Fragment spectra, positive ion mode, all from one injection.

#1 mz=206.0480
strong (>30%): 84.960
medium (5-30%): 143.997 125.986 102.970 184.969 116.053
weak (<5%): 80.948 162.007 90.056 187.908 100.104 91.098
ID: Not annotated. It comes off at 133 s.

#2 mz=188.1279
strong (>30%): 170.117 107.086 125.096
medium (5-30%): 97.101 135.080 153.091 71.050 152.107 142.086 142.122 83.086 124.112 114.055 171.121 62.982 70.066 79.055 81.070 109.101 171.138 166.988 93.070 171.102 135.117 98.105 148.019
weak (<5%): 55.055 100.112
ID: Composition C9H18NO3+; not identified further. It comes off at 150 s.

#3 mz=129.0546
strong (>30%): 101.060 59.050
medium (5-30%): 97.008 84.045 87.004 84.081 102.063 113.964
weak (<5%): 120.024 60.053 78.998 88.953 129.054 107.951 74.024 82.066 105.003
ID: Composition C6H9O3+; not identified further. Possibly formed in the source. It comes off at 160 s.

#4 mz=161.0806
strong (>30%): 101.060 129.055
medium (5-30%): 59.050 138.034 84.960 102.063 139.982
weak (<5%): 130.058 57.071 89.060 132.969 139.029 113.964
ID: C7H13O4+; most likely C7H12O4 as [M+H]+. No structure assigned. It comes off at 162 s.
Ranked candidates for C7H12O4 [M+H]+: Dimethyl glutarate, COC(=O)CCCC(=O)OC, p=37%; Methyl hexanedioate, COC(=O)CCCCC(=O)O, p=4%; dimethyl 2-methylbutanedioate, COC(=O)CC(C)C(=O)OC, p=3%; none of these, p=56%

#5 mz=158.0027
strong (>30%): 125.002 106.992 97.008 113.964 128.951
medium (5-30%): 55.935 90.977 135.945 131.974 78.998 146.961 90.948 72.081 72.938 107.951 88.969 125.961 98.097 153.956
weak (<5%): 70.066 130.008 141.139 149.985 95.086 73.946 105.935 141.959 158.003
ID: Not annotated. It comes off at 163 s.

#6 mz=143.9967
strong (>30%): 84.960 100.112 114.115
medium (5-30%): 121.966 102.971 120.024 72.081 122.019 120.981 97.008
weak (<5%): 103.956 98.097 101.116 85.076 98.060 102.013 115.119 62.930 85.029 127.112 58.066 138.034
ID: No confident match or formula. It comes off at 166 s.

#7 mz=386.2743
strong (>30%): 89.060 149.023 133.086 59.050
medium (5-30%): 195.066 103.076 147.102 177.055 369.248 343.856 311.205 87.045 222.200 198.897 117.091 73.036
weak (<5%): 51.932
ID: C17H40NO8+; most likely C17H36O8 as [M+NH4]+. No structure assigned. Class: Organooxygen compounds. It comes off at 168 s.

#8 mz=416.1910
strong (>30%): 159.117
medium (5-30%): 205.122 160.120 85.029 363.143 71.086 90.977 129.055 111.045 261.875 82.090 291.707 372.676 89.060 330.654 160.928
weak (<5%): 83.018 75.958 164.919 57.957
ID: C19H30NO9+; most likely C19H26O9 as [M+NH4]+. No structure assigned. It comes off at 172 s.

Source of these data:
Sample origin: Homo sapiens
Acquired on: Q Exactive
Material: blood plasma
Study: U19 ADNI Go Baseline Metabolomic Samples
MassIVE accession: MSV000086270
